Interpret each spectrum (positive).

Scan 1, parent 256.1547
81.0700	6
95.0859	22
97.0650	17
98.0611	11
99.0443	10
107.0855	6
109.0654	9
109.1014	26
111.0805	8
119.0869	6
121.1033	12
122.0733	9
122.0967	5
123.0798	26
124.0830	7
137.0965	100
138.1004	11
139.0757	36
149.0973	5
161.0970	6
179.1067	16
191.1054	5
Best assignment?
Composition C13H22NO4+; not identified further. Confidence 0.97. Retention time: 632 s.

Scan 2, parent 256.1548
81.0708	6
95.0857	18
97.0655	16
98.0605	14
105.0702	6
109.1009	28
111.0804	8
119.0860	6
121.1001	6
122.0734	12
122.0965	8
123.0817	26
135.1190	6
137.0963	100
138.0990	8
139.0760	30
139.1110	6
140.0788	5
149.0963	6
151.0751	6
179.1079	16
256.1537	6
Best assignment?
Assigned ions: 139.0760 C8H11O2+, 137.0963 C9H13O+, 109.1009 C8H13+, 95.0857 C7H11+. Composition C13H22NO4+; not identified further. Confidence 0.97. Retention time: 650 s.

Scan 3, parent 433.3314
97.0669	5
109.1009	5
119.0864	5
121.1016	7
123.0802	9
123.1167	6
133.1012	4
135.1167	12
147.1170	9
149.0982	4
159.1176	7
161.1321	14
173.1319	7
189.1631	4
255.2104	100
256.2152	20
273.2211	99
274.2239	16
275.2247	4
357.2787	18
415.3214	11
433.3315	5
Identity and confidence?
Composition C27H45O4+; not identified further. Confidence 1.00. Retention time: 451 s.

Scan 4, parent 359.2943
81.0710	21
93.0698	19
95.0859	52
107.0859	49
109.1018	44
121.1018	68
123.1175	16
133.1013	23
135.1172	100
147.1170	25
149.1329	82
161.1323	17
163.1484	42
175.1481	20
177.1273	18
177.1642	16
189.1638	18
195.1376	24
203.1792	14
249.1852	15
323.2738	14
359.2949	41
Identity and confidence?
Composition C24H39O2+; not identified further. Likely class: Steroids and steroid derivatives. Possibly formed in the source. Confidence 1.00. Retention time: 444 s.

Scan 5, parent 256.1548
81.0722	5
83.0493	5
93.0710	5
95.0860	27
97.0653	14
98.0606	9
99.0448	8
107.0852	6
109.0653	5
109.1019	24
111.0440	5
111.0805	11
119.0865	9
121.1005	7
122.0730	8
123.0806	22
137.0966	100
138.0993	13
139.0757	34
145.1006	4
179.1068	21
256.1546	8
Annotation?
Fragments: 179.1068 C11H15O2+, 139.0757 C8H11O2+, 137.0966 C9H13O+, 109.1019 C8H13+, 97.0653 C6H9O+, 95.0860 C7H11+. Composition C13H22NO4+; not identified further. Confidence 0.97. Retention time: 627 s.

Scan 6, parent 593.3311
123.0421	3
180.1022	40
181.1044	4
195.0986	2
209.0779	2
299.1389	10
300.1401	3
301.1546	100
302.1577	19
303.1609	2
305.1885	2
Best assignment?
Composition C33H45N4O6+; not identified further. Likely class: Tetrapyrroles and derivatives. Confidence 1.00. Retention time: 426 s.

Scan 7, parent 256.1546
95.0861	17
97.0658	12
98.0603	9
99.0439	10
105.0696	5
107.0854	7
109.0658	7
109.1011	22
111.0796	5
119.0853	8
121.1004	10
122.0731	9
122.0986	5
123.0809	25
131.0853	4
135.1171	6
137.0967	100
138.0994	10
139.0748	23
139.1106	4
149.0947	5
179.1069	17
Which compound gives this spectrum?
Main product ions: 139.0748 C8H11O2+, 137.0967 C9H13O+, 109.1011 C8H13+. Composition C13H22NO4+; not identified further. Confidence 0.97. Retention time: 642 s.

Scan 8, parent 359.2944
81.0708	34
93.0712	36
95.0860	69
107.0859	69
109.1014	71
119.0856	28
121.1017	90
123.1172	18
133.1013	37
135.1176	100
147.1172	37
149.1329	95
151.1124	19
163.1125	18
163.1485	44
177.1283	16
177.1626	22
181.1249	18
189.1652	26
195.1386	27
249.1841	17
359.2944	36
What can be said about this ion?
Composition C24H39O2+; not identified further. Likely class: Steroids and steroid derivatives. Confidence 1.00. Retention time: 438 s.

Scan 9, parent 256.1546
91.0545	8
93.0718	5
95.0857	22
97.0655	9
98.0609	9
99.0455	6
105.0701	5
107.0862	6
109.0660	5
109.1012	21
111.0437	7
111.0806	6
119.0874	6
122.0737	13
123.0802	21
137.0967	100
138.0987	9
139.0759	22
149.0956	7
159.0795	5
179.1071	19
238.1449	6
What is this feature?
Composition C13H22NO4+; not identified further. Confidence 0.97. Retention time: 682 s.

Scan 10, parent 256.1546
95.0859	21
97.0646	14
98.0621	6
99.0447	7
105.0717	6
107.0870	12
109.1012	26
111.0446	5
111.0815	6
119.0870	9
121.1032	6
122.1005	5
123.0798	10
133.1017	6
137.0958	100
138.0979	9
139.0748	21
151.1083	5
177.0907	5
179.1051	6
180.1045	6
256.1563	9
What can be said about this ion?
Assigned ions: 139.0748 C8H11O2+, 137.0958 C9H13O+, 109.1012 C8H13+, 95.0859 C7H11+. Composition C13H22NO4+; not identified further. Confidence 0.97. Retention time: 549 s.

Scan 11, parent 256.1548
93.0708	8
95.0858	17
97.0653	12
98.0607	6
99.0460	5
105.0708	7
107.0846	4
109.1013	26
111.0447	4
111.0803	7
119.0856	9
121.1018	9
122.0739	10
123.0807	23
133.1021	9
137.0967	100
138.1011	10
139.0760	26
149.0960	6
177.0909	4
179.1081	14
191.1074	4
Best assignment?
Assigned ions: 139.0760 C8H11O2+, 137.0967 C9H13O+. Composition C13H22NO4+; not identified further. Confidence 0.97. Retention time: 646 s.

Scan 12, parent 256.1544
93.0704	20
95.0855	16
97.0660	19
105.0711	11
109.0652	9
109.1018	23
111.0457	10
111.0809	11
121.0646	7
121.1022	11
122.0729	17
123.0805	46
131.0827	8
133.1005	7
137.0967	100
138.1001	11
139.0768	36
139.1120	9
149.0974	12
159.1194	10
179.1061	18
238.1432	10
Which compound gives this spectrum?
Composition C13H22NO4+; not identified further. Confidence 0.97. Retention time: 571 s.

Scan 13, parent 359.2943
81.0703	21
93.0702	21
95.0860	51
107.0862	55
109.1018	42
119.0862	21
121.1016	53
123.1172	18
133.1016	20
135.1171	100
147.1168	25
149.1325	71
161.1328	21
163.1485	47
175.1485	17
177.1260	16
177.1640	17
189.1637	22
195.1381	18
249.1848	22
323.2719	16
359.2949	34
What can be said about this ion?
Assigned ions: 149.1325 C11H17+, 135.1171 C10H15+. Level 2: Lithocholic acid | C24H40O3 | [M+H-H2O]+ | CC(CCC(=O)O)C1CCC2C3CCC4CC(O)CCC4(C)C3CCC12C. (Steroids and steroid derivatives). Retention time: 437 s.

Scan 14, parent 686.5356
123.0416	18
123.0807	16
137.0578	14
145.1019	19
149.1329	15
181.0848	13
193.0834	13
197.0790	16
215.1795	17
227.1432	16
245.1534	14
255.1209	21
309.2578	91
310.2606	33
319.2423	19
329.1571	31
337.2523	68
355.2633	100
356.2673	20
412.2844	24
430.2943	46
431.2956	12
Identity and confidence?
Fragment formulas: 355.2633 C24H35O2+, 309.2578 C23H33+. Likely formula C42H71NO6 ([M+H]+, ion C42H72NO6+). Likely class: Steroids and steroid derivatives. Confidence 0.94. Retention time: 635 s.
Candidates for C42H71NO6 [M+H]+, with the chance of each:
  0.22 CCCCCCCCCCCCCCCC(=O)OC1CCC2(C)C(CCC3C2CC(=O)C2(C)C(C(C)CCC(=O)NCC(=O)O)CCC32)C1 (in silico)
  0.78 other

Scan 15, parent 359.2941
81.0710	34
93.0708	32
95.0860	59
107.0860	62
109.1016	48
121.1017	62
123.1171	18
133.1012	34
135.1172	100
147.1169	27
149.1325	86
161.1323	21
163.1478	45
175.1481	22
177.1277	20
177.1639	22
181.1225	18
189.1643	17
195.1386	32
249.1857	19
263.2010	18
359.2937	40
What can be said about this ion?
Composition C24H39O2+; not identified further. Likely class: Steroids and steroid derivatives. Possibly formed in the source. Confidence 1.00. Retention time: 445 s.

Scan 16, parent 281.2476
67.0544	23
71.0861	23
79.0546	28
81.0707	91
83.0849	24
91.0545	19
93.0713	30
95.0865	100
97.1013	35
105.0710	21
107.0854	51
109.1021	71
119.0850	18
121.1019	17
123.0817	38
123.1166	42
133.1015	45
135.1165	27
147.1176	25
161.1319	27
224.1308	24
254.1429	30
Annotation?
Composition C18H33O2+; not identified further. Likely class: Fatty Acyls. Confidence 1.00. Retention time: 468 s.

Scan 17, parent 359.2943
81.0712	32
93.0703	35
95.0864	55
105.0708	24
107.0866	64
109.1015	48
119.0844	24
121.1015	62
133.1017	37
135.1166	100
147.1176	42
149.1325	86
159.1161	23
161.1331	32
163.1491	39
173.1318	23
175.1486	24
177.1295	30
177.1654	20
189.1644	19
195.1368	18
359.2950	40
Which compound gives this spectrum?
Composition C24H39O2+; not identified further. Likely class: Steroids and steroid derivatives. Confidence 1.00. Retention time: 450 s.

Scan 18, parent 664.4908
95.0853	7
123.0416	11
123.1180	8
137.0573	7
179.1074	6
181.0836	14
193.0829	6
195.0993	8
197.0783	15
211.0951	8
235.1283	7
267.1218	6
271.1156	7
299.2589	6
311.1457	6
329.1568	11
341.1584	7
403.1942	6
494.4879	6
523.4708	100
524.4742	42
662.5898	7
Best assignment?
Fragment formulas: 523.4708 C33H63O4+, 299.2589 C18H35O3+, 123.1180 C9H15+, 95.0853 C7H11+. Lipid: PE 30:0 (C35H70NO8P, [M+H]+). Only the total of carbons and double bonds is known. Retention time: 533 s.

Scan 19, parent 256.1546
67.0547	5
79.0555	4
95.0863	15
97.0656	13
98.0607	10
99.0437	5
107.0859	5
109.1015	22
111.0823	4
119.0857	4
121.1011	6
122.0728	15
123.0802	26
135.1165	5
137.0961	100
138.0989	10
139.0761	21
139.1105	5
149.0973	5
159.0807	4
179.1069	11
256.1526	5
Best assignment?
Composition C13H22NO4+; not identified further. Confidence 0.97. Retention time: 651 s.

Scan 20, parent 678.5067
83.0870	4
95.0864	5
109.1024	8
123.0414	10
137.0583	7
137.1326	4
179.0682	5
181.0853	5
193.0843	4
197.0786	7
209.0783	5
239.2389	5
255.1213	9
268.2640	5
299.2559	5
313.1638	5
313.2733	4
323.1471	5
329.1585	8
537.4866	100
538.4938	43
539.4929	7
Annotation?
Fragment formulas: 537.4866 C34H65O4+, 255.1213 C13H19O5+, 239.2389 C16H31O+, 181.0853 C10H13O3+, 109.1024 C8H13+, 95.0864 C7H11+. PE 31:0, C36H72NO8P, [M+H]+; phosphatidylethanolamine by its class-specific fragments. Retention time: 589 s.

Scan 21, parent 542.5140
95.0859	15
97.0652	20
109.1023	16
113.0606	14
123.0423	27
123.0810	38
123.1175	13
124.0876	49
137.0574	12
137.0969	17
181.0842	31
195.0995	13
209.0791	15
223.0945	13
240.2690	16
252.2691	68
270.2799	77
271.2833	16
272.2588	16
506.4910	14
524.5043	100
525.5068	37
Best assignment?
Likely formula C33H67NO4 ([M+H]+, ion C33H68NO4+). Likely class: Sphingolipids. Confidence 0.99. Retention time: 645 s.

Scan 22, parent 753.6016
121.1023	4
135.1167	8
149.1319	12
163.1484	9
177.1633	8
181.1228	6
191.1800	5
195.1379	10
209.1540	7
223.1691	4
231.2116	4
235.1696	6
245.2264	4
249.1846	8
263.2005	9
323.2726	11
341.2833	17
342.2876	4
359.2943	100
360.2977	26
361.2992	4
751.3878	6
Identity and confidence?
Composition C48H81O6+; not identified further. Likely class: Steroids and steroid derivatives. Confidence 1.00. Retention time: 442 s.

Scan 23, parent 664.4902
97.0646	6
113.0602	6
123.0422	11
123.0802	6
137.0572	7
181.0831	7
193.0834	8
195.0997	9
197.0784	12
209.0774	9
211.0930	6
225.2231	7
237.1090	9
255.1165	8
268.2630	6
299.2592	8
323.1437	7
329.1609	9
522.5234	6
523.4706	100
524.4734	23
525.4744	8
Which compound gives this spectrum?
Fragments: 523.4706 C33H63O4+, 522.5234 C34H68NO2+, 299.2592 C18H35O3+, 225.2231 C15H29O+, 113.0602 C6H9O2+, 97.0646 C6H9O+. phosphatidylethanolamine; PE 30:0; C35H70NO8P; [M+H]+. Retention time: 541 s.

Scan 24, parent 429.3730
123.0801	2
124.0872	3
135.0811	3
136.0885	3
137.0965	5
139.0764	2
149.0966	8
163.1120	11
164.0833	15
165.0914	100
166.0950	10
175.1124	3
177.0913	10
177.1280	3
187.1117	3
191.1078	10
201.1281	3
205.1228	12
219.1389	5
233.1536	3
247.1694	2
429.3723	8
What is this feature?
Likely formula C29H48O2 ([M+H]+, ion C29H49O2+). Likely class: Prenol lipids. Confidence 0.74. Retention time: 656 s.
Candidates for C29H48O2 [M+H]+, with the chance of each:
  0.30 C=C(C)CCCC(C)CCCC(C)CCCC1(C)CCc2c(C)c(O)c(C)c(C)c2O1
  0.03 C=C(C)C(CCC(C)CCCC(C)C)CCC1(C)CCc2c(C)c(O)c(C)c(C)c2O1
  0.67 other

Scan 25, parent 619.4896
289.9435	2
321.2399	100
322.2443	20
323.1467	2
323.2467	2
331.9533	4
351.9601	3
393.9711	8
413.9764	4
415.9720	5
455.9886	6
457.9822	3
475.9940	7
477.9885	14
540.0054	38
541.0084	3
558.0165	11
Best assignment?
Composition C36H68NaO6+; not identified further. Confidence 0.90. Retention time: 467 s.

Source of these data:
Study organism: Homo sapiens
Mass spectrometer: maXis
Study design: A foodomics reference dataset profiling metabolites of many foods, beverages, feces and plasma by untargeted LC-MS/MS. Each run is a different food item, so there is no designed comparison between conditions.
Extract: ethanol
Method: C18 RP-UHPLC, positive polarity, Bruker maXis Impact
Project: CIAO C18-LC-MS/MS Positive Polarity
Repository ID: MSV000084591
